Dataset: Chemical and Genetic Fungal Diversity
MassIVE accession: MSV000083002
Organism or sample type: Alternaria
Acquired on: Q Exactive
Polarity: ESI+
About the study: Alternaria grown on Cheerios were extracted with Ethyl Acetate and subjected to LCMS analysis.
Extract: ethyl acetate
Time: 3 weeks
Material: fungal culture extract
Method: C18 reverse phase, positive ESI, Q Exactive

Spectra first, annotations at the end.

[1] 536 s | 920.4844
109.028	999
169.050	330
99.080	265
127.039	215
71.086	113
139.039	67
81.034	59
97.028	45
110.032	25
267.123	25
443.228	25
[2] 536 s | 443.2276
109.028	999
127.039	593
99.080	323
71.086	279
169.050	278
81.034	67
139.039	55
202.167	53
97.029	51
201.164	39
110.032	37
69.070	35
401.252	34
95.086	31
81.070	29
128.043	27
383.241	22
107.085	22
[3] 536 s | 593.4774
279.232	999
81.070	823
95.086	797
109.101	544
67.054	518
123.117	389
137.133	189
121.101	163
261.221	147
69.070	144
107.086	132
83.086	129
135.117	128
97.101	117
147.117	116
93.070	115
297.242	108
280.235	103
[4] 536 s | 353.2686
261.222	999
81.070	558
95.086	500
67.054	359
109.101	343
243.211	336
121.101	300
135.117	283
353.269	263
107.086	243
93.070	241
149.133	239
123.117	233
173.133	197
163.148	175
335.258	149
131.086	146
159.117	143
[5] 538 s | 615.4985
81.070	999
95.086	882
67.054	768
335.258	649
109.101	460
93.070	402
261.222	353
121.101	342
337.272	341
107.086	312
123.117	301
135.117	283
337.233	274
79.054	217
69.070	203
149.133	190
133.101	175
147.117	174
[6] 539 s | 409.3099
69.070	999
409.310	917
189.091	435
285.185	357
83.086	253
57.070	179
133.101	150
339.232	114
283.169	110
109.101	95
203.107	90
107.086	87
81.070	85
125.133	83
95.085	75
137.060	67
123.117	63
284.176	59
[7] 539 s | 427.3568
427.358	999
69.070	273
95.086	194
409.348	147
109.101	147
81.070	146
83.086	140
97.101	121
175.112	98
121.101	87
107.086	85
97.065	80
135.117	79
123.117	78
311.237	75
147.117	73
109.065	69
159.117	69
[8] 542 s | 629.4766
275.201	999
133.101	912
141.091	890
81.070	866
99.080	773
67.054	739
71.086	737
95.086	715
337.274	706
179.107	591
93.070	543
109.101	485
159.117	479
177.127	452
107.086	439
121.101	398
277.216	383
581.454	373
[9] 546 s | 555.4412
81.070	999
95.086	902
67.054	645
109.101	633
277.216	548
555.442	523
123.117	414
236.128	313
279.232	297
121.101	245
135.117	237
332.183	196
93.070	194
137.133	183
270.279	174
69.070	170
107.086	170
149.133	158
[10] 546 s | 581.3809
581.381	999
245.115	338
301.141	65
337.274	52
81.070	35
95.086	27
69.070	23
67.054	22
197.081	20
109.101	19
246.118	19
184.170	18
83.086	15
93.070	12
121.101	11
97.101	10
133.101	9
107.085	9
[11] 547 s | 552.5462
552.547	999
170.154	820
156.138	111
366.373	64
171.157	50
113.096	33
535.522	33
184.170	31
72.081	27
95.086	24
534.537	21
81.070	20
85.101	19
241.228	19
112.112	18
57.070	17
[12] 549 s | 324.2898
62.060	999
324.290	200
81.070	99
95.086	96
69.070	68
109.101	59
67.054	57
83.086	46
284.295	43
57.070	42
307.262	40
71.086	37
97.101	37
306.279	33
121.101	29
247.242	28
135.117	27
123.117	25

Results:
1 (920.4844): Likely formula C44H70O19 ([M+NH4]+, ion C44H74NO19+). Class: Saccharolipids.
Assigned peaks: 169.050 = C8H9O4+; 139.039 = C7H7O3+; 127.039 = C6H7O3+; 109.028 = C6H5O2+; 99.080 = C6H11O+; 97.028 = C5H5O2+; 81.034 = C5H5O+; 71.086 = C5H11+
2 (443.2276): The ion is C22H35O9+.
Assigned peaks: 169.050 = C8H9O4+; 139.039 = C7H7O3+; 127.039 = C6H7O3+; 109.028 = C6H5O2+; 99.080 = C6H11O+; 97.029 = C5H5O2+; 81.034 = C5H5O+; 71.086 = C5H11+
3 (593.4774): The ion is C36H65O6+.
Assigned peaks: 297.242 = C18H33O3+; 279.232 = C18H31O2+; 261.221 = C18H29O+; 147.117 = C11H15+; 137.133 = C10H17+; 135.117 = C10H15+; 123.117 = C9H15+; 121.101 = C9H13+; 109.101 = C8H13+; 107.086 = C8H11+; 97.101 = C7H13+; 95.086 = C7H11+; 93.070 = C7H9+; 83.086 = C6H11+; 81.070 = C6H9+; 69.070 = C5H9+; 67.054 = C5H7+
4 (353.2686): The ion is C21H37O4+. Class: Fatty Acyls.
Assigned peaks: 353.269 = precursor; 335.258 = C21H35O3+; 261.222 = C18H29O+; 243.211 = C18H27+; 173.133 = C13H17+; 163.148 = C12H19+; 159.117 = C12H15+; 149.133 = C11H17+; 135.117 = C10H15+; 131.086 = C10H11+; 123.117 = C9H15+; 121.101 = C9H13+; 109.101 = C8H13+; 107.086 = C8H11+; 95.086 = C7H11+; 93.070 = C7H9+; 81.070 = C6H9+; 67.054 = C5H7+
5 (615.4985): The ion is C39H67O5+. Class: Glycerolipids.
Assigned peaks: 335.258 = C21H35O3+; 261.222 = C18H29O+; 149.133 = C11H17+; 147.117 = C11H15+; 135.117 = C10H15+; 133.101 = C10H13+; 123.117 = C9H15+; 121.101 = C9H13+; 109.101 = C8H13+; 107.086 = C8H11+; 95.086 = C7H11+; 93.070 = C7H9+; 81.070 = C6H9+; 79.054 = C6H7+; 69.070 = C5H9+; 67.054 = C5H7+
6 (409.3099): The ion is C28H41O2+. Class: Steroids and steroid derivatives.
Assigned peaks: 409.310 = precursor; 339.232 = C23H31O2+; 285.185 = C19H25O2+; 283.169 = C19H23O2+; 203.107 = C13H15O2+; 189.091 = C12H13O2+; 137.060 = C8H9O2+; 133.101 = C10H13+; 125.133 = C9H17+; 123.117 = C9H15+; 109.101 = C8H13+; 107.086 = C8H11+; 95.085 = C7H11+; 83.086 = C6H11+; 81.070 = C6H9+; 69.070 = C5H9+; 57.070 = C4H9+
7 (427.3568): Likely formula C29H46O2 ([M+H]+, ion C29H47O2+). Class: Steroids and steroid derivatives.
Assigned peaks: 427.358 = precursor; 409.348 = C29H45O+; 311.237 = C22H31O+; 175.112 = C12H15O+; 159.117 = C12H15+; 147.117 = C11H15+; 135.117 = C10H15+; 123.117 = C9H15+; 121.101 = C9H13+; 109.101 = C8H13+; 109.065 = C7H9O+; 107.086 = C8H11+; 97.101 = C7H13+; 97.065 = C6H9O+; 95.086 = C7H11+; 83.086 = C6H11+; 81.070 = C6H9+; 69.070 = C5H9+
8 (629.4766): Formula C39H64O6 ([M+H]+), rings plus double bonds: 8. No structure assigned.
Assigned peaks: 337.274 = C21H37O3+; 277.216 = C18H29O2+; 275.201 = C18H27O2+; 179.107 = C11H15O2+; 177.127 = C12H17O+; 159.117 = C12H15+; 141.091 = C8H13O2+; 133.101 = C10H13+; 121.101 = C9H13+; 109.101 = C8H13+; 107.086 = C8H11+; 99.080 = C6H11O+; 95.086 = C7H11+; 93.070 = C7H9+; 81.070 = C6H9+; 71.086 = C5H11+; 67.054 = C5H7+
9 (555.4412): Ion formula probably C36H59O4+. This ion alone may not settle the call.
Assigned peaks: 555.442 = precursor; 279.232 = C18H31O2+; 277.216 = C18H29O2+; 149.133 = C11H17+; 137.133 = C10H17+; 135.117 = C10H15+; 123.117 = C9H15+; 121.101 = C9H13+; 109.101 = C8H13+; 107.086 = C8H11+; 95.086 = C7H11+; 93.070 = C7H9+; 81.070 = C6H9+; 69.070 = C5H9+; 67.054 = C5H7+
10 (581.3809): Likely formula C34H54O6 ([M+Na]+, ion C34H54NaO6+).
Assigned peaks: 581.381 = precursor; 337.274 = C21H37O3+; 301.141 = C16H22NaO4+; 245.115 = C13H18NaO3+; 197.081 = C10H13O4+; 109.101 = C8H13+; 95.086 = C7H11+; 83.086 = C6H11+; 81.070 = C6H9+; 69.070 = C5H9+; 67.054 = C5H7+
11 (552.5462): Likely formula C34H69N3O2 ([M+H]+, ion C34H70N3O2+). Class: Fatty Acyls.
Assigned peaks: 552.547 = precursor; 366.373 = C24H48NO+; 170.154 = C10H20NO+; 156.138 = C9H18NO+; 113.096 = C7H13O+
Structure candidates for C34H69N3O2 [M+H]+, most likely first: CCCCCCCCCCCCCCCCCCCC(=O)NCCCCNCCCNC(=O)CCCCCC (in silico) (12%); something else (88%)
12 (324.2898): Lipid NAE 18:2 (C20H37NO2, [M+H]+); chains and positions are not fixed.
Assigned peaks: 324.290 = precursor; 109.101 = C8H13+; 95.086 = C7H11+; 83.086 = C6H11+; 81.070 = C6H9+; 69.070 = C5H9+; 67.054 = C5H7+; 62.060 = C2H8NO+; 57.070 = C4H9+
